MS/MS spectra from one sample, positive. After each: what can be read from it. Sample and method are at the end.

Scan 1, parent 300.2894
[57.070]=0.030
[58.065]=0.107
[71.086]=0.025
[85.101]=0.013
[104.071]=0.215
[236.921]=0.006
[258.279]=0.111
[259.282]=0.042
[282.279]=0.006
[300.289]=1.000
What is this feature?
Composition C18H38NO2+; not identified further. Retention time: 6.4 min.
Peak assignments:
- 57.070: C4H9+
- 58.065: C3H8N+
- 71.086: C5H11+
- 85.101: C6H13+
- 104.071: C4H10NO2+
- 258.279: C16H36NO+ (C2H2O lost)
- 300.289: precursor

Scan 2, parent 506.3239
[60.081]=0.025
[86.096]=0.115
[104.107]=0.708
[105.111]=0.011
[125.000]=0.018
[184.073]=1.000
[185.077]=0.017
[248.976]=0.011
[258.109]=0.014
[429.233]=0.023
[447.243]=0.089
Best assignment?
LPC 17:2, C25H48NO7P, [M+H]+; lysophosphatidylcholine by its class-specific fragments. Retention time: 6.4 min.
Peak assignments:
- 86.096: C5H12N+
- 104.107: C5H14NO+
- 184.073: C5H15NO4P+

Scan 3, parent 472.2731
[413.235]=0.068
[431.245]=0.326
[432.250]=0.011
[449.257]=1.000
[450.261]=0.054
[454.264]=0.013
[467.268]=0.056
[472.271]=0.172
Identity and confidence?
Unknown. Retention time: 6.5 min.

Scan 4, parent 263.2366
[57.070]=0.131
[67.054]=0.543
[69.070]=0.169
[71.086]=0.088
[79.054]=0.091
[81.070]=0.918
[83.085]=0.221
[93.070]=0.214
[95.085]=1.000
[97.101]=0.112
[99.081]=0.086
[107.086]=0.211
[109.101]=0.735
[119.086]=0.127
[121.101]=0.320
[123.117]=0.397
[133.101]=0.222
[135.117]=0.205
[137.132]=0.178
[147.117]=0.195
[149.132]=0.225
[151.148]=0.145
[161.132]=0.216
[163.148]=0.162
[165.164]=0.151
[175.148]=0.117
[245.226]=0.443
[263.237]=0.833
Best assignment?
Composition C18H31O+; not identified further. Class: Fatty Acyls. Retention time: 6.6 min.
Peak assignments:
- 57.070: C4H9+
- 67.054: C5H7+
- 69.070: C5H9+
- 71.086: C5H11+
- 79.054: C6H7+
- 81.070: C6H9+
- 83.085: C6H11+
- 93.070: C7H9+
- 95.085: C7H11+
- 97.101: C7H13+
- 99.081: C6H11O+
- 107.086: C8H11+
- 109.101: C8H13+
- 119.086: C9H11+
- 121.101: C9H13+
- 123.117: C9H15+
- 133.101: C10H13+
- 135.117: C10H15+
- 137.132: C10H17+
- 147.117: C11H15+
- 149.132: C11H17+
- 151.148: C11H19+
- 161.132: C12H17+
- 163.148: C12H19+
- 165.164: C12H21+ (C6H10O lost)
- 175.148: C13H19+ (C5H12O lost)
- 245.226: C18H29+ (H2O lost)
- 263.237: precursor

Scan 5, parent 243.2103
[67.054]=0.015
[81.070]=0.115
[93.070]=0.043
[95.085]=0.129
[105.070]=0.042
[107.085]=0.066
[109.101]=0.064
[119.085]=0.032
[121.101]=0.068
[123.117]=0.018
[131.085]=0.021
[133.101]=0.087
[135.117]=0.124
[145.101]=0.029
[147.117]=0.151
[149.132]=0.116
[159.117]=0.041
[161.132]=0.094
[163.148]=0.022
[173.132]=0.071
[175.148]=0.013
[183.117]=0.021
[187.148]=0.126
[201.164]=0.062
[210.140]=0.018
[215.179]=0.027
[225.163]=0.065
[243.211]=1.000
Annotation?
Composition C18H27+; not identified further. Retention time: 6.6 min.
Peak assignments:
- 67.054: C5H7+
- 81.070: C6H9+
- 93.070: C7H9+
- 95.085: C7H11+
- 105.070: C8H9+
- 107.085: C8H11+
- 109.101: C8H13+
- 119.085: C9H11+
- 121.101: C9H13+
- 123.117: C9H15+
- 131.085: C10H11+
- 133.101: C10H13+
- 135.117: C10H15+
- 145.101: C11H13+ (C7H14 lost)
- 147.117: C11H15+ (C7H12 lost)
- 149.132: C11H17+ (C7H10 lost)
- 159.117: C12H15+ (C6H12 lost)
- 161.132: C12H17+ (C6H10 lost)
- 163.148: C12H19+ (C6H8 lost)
- 173.132: C13H17+ (C5H10 lost)
- 175.148: C13H19+ (C5H8 lost)
- 187.148: C14H19+ (C4H8 lost)
- 201.164: C15H21+ (C3H6 lost)
- 215.179: C16H23+ (C2H4 lost)
- 243.211: precursor

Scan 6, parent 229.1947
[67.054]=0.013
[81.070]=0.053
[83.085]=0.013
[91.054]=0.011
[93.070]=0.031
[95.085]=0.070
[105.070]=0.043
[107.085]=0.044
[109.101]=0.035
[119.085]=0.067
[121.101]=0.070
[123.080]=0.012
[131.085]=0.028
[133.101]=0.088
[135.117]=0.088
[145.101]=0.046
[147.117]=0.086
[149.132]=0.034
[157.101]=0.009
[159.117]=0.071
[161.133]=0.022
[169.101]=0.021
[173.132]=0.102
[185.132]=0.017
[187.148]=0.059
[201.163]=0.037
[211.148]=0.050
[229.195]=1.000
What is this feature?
Composition C17H25+; not identified further. Retention time: 6.6 min.
Peak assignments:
- 67.054: C5H7+
- 81.070: C6H9+
- 83.085: C6H11+
- 91.054: C7H7+
- 93.070: C7H9+
- 95.085: C7H11+
- 105.070: C8H9+
- 107.085: C8H11+
- 109.101: C8H13+
- 119.085: C9H11+
- 121.101: C9H13+
- 131.085: C10H11+ (C7H14 lost)
- 133.101: C10H13+ (C7H12 lost)
- 135.117: C10H15+ (C7H10 lost)
- 145.101: C11H13+ (C6H12 lost)
- 147.117: C11H15+ (C6H10 lost)
- 149.132: C11H17+ (C6H8 lost)
- 157.101: C12H13+ (C5H12 lost)
- 159.117: C12H15+ (C5H10 lost)
- 161.133: C12H17+ (C5H8 lost)
- 173.132: C13H17+ (C4H8 lost)
- 185.132: C14H17+ (C3H8 lost)
- 187.148: C14H19+ (C3H6 lost)
- 201.163: C15H21+ (C2H4 lost)
- 229.195: precursor

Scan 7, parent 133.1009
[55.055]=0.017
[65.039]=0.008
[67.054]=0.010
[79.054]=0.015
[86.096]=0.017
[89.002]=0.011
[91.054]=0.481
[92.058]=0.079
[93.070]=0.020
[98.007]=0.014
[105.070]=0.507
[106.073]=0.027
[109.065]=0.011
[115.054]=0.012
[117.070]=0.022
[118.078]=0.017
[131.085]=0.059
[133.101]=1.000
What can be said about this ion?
Composition C10H13+; not identified further. Retention time: 6.7 min.
Peak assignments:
- 91.054: C7H7+ (C3H6 lost)
- 105.070: C8H9+ (C2H4 lost)
- 117.070: C9H9+ (CH4 lost)
- 133.101: precursor

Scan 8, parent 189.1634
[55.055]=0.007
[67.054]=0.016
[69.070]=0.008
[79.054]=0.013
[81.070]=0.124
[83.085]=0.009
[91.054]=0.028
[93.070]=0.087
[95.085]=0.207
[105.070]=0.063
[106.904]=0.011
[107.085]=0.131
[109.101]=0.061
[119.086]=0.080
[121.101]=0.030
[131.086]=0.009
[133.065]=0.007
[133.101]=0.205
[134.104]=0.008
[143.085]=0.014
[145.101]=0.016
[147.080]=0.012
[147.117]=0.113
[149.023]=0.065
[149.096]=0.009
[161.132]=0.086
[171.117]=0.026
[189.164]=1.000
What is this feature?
Composition C14H21+; not identified further. Retention time: 6.7 min.
Peak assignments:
- 67.054: C5H7+
- 79.054: C6H7+
- 81.070: C6H9+
- 83.085: C6H11+
- 91.054: C7H7+ (C7H14 lost)
- 93.070: C7H9+ (C7H12 lost)
- 95.085: C7H11+ (C7H10 lost)
- 105.070: C8H9+ (C6H12 lost)
- 107.085: C8H11+ (C6H10 lost)
- 109.101: C8H13+ (C6H8 lost)
- 119.086: C9H11+ (C5H10 lost)
- 121.101: C9H13+ (C5H8 lost)
- 131.086: C10H11+ (C4H10 lost)
- 133.101: C10H13+ (C4H8 lost)
- 145.101: C11H13+ (C3H8 lost)
- 147.117: C11H15+ (C3H6 lost)
- 161.132: C12H17+ (C2H4 lost)
- 189.164: precursor

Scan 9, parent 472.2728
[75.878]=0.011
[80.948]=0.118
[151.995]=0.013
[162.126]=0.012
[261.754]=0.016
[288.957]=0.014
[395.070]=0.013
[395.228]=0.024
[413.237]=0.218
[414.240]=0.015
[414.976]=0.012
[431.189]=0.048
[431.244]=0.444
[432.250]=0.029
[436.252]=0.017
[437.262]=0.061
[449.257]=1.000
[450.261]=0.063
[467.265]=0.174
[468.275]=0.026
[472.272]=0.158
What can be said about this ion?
Unknown. Retention time: 6.8 min.

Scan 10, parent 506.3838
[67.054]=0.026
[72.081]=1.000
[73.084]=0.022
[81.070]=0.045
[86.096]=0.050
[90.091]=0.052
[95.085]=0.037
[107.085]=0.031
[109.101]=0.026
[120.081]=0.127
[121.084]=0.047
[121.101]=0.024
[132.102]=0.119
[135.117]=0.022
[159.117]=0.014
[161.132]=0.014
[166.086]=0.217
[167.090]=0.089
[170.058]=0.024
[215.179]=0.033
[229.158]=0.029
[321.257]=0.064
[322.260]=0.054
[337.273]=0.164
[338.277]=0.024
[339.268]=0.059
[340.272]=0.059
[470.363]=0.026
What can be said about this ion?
Likely formula C30H51NO5 ([M+H]+, ion C30H52NO5+). Class: Steroids and steroid derivatives. Retention time: 6.8 min.
Peak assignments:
- 72.081: C4H10N+
- 81.070: C6H9+
- 86.096: C5H12N+
- 90.091: C4H12NO+
- 120.081: C8H10N+
- 132.102: C6H14NO2+
- 166.086: C9H12NO2+
- 337.273: C21H37O3+

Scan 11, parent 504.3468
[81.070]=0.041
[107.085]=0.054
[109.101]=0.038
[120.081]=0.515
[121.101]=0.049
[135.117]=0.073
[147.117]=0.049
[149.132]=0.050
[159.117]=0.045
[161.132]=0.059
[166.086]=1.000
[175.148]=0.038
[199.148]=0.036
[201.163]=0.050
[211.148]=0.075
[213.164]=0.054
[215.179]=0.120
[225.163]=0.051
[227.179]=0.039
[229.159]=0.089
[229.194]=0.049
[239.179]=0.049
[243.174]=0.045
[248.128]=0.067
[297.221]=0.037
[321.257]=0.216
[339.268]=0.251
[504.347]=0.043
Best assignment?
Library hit: Phe-DCA; C33H49NO5; [M+H-2H2O]+; CC(CCC(=O)NC(Cc1ccccc1)C(=O)O)C1CCC2C3CCC4CC(O)CCC4(C)C3CC(O)C12C. Alternative with the same formula: Phenylalanine conjugated chenodeoxycholic acid (CC(CCC(=O)NC(Cc1ccccc1)C(=O)O)C1CCC2C3C(O)CC4CC(O)CCC4(C)C3CCC12C). Retention time: 6.8 min.
Peak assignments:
- 81.070: C6H9+
- 107.085: C8H11+
- 109.101: C8H13+
- 120.081: C8H10N+
- 121.101: C9H13+
- 135.117: C10H15+
- 147.117: C11H15+
- 149.132: C11H17+
- 159.117: C12H15+
- 161.132: C12H17+
- 166.086: C9H12NO2+
- 175.148: C13H19+
- 199.148: C15H19+
- 201.163: C15H21+
- 211.148: C16H19+
- 213.164: C16H21+
- 215.179: C16H23+
- 225.163: C17H21+
- 227.179: C17H23+
- 229.159: C16H21O+
- 229.194: C17H25+
- 239.179: C18H23+
- 243.174: C17H23O+
- 248.128: C14H18NO3+
- 297.221: C21H29O+
- 321.257: C24H33+
- 339.268: C24H35O+
- 504.347: precursor

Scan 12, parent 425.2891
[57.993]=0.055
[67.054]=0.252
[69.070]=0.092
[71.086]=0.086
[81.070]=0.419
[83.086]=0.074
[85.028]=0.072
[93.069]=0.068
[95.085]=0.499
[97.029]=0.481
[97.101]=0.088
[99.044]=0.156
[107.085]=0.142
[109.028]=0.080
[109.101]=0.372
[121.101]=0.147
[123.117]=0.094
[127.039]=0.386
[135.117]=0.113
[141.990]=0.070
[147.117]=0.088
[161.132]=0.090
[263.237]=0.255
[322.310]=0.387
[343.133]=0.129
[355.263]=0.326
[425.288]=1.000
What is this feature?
Composition C24H41O6+; not identified further. Retention time: 6.9 min.
Peak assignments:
- 67.054: C5H7+
- 69.070: C5H9+
- 71.086: C5H11+
- 81.070: C6H9+
- 83.086: C6H11+
- 85.028: C4H5O2+
- 93.069: C7H9+
- 95.085: C7H11+
- 97.029: C5H5O2+
- 97.101: C7H13+
- 99.044: C5H7O2+
- 107.085: C8H11+
- 109.028: C6H5O2+
- 109.101: C8H13+
- 121.101: C9H13+
- 123.117: C9H15+
- 127.039: C6H7O3+
- 135.117: C10H15+
- 147.117: C11H15+
- 161.132: C12H17+
- 263.237: C18H31O+
- 425.288: precursor

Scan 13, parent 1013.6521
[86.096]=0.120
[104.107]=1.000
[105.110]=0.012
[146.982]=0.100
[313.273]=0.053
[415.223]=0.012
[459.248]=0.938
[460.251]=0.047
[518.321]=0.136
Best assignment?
Composition C48H100N2NaO14P2+; not identified further. Class: Glycerophospholipids. Retention time: 7.0 min.
Peak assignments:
- 86.096: C5H12N+
- 104.107: C5H14NO+
- 146.982: C2H5NaO4P+
- 518.321: C24H50NNaO7P+

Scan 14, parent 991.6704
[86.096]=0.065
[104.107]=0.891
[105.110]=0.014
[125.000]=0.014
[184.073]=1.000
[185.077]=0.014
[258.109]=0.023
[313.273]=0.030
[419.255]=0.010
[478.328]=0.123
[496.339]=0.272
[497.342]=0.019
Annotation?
Composition C48H101N2O14P2+; not identified further. Class: Glycerophospholipids. Retention time: 7.0 min.
Peak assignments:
- 86.096: C5H12N+
- 104.107: C5H14NO+
- 184.073: C5H15NO4P+
- 478.328: C24H49NO6P+
- 496.339: C24H51NO7P+

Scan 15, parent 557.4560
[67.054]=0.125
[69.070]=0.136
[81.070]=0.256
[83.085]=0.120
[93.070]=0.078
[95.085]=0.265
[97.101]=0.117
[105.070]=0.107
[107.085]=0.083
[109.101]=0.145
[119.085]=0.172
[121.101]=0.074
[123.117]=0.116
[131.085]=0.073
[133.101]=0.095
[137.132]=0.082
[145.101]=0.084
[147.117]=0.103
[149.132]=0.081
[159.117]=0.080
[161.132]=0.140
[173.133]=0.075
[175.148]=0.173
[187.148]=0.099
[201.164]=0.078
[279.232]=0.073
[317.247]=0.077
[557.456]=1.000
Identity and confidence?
Composition C36H61O4+; not identified further. Class: Fatty Acyls. Retention time: 7.0 min.
Peak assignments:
- 67.054: C5H7+
- 69.070: C5H9+
- 81.070: C6H9+
- 83.085: C6H11+
- 93.070: C7H9+
- 95.085: C7H11+
- 97.101: C7H13+
- 105.070: C8H9+
- 107.085: C8H11+
- 109.101: C8H13+
- 119.085: C9H11+
- 121.101: C9H13+
- 123.117: C9H15+
- 131.085: C10H11+
- 133.101: C10H13+
- 137.132: C10H17+
- 145.101: C11H13+
- 147.117: C11H15+
- 149.132: C11H17+
- 159.117: C12H15+
- 161.132: C12H17+
- 173.133: C13H17+
- 175.148: C13H19+
- 187.148: C14H19+
- 201.164: C15H21+
- 279.232: C18H31O2+
- 317.247: C21H33O2+
- 557.456: precursor

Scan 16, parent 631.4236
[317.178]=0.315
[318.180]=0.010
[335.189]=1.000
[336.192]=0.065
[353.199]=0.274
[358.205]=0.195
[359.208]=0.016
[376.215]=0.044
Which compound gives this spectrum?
No confident match or formula. Retention time: 7.0 min.

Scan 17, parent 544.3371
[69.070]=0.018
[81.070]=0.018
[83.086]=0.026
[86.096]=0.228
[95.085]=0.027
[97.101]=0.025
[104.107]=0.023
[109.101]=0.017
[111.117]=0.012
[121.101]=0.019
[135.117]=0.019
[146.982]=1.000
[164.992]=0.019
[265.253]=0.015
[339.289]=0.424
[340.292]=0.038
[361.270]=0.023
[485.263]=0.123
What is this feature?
Likely formula C26H52NO7P ([M+Na]+, ion C26H52NNaO7P+). Class: Glycerophospholipids. Retention time: 7.1 min.
Peak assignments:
- 86.096: C5H12N+
- 146.982: C2H5NaO4P+
- 339.289: C21H39O3+
- 485.263: C23H43NaO7P+ (C3H9N lost)

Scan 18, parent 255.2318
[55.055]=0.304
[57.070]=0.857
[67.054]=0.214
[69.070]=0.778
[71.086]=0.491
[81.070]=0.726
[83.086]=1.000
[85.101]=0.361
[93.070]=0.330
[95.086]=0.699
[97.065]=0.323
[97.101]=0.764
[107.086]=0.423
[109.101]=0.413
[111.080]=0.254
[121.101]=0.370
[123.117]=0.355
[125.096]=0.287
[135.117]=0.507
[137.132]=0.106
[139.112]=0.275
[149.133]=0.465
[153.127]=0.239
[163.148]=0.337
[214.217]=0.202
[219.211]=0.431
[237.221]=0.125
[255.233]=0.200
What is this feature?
Composition C16H31O2+; not identified further. Class: Fatty Acyls. Retention time: 7.1 min.
Peak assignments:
- 55.055: C4H7+
- 57.070: C4H9+
- 67.054: C5H7+
- 69.070: C5H9+
- 71.086: C5H11+
- 81.070: C6H9+
- 83.086: C6H11+
- 85.101: C6H13+
- 93.070: C7H9+
- 95.086: C7H11+
- 97.065: C6H9O+
- 97.101: C7H13+
- 107.086: C8H11+
- 109.101: C8H13+
- 111.080: C7H11O+
- 121.101: C9H13+
- 123.117: C9H15+
- 125.096: C8H13O+
- 135.117: C10H15+
- 137.132: C10H17+
- 139.112: C9H15O+
- 153.127: C10H17O+
- 219.211: C16H27+ (2 H2O lost)
- 237.221: C16H29O+ (H2O lost)
- 255.233: precursor

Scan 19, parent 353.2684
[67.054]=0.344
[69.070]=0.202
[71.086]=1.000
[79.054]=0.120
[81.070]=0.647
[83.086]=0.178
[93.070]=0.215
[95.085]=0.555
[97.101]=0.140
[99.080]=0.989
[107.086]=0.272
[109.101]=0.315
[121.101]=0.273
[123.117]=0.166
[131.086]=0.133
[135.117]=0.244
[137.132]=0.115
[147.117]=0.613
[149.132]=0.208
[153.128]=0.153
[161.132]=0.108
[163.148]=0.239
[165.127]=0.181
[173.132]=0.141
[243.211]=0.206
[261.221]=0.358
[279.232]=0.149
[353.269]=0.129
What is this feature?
Composition C21H37O4+; not identified further. Retention time: 7.1 min.
Peak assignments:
- 67.054: C5H7+
- 69.070: C5H9+
- 71.086: C5H11+
- 79.054: C6H7+
- 81.070: C6H9+
- 83.086: C6H11+
- 93.070: C7H9+
- 95.085: C7H11+
- 97.101: C7H13+
- 99.080: C6H11O+
- 107.086: C8H11+
- 109.101: C8H13+
- 121.101: C9H13+
- 123.117: C9H15+
- 131.086: C10H11+
- 135.117: C10H15+
- 137.132: C10H17+
- 147.117: C11H15+
- 149.132: C11H17+
- 153.128: C10H17O+
- 161.132: C12H17+
- 163.148: C12H19+
- 165.127: C11H17O+
- 173.132: C13H17+
- 243.211: C18H27+
- 261.221: C18H29O+ (C3H8O3 lost)
- 279.232: C18H31O2+ (C3H6O2 lost)
- 353.269: precursor

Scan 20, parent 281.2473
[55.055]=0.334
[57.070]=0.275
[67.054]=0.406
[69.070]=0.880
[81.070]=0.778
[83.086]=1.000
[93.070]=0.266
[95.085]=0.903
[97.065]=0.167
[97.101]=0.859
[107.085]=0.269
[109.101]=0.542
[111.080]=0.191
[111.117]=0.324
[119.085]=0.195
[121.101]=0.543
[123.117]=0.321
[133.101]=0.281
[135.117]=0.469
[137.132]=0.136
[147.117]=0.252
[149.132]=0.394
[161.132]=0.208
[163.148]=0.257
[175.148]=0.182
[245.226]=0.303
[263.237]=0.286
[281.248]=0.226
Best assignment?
Composition C18H33O2+; not identified further. Class: Fatty Acyls. Retention time: 7.2 min.
Peak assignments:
- 55.055: C4H7+
- 57.070: C4H9+
- 67.054: C5H7+
- 69.070: C5H9+
- 81.070: C6H9+
- 83.086: C6H11+
- 93.070: C7H9+
- 95.085: C7H11+
- 97.065: C6H9O+
- 97.101: C7H13+
- 107.085: C8H11+
- 109.101: C8H13+
- 111.080: C7H11O+
- 111.117: C8H15+
- 119.085: C9H11+
- 121.101: C9H13+
- 123.117: C9H15+
- 133.101: C10H13+
- 135.117: C10H15+
- 137.132: C10H17+
- 147.117: C11H15+
- 149.132: C11H17+
- 163.148: C12H19+
- 245.226: C18H29+ (2 H2O lost)
- 263.237: C18H31O+ (H2O lost)
- 281.248: precursor

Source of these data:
Organism listed for the study: Mammalia
Instrument: Q Exactive
Preparation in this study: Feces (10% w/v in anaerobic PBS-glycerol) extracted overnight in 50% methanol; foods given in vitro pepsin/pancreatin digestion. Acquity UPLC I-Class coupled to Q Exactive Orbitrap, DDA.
Sample metadata: method: LC-MS/MS, Q Exactive, DDA; material: in vitro digested food; extract: 50% methanol
Project: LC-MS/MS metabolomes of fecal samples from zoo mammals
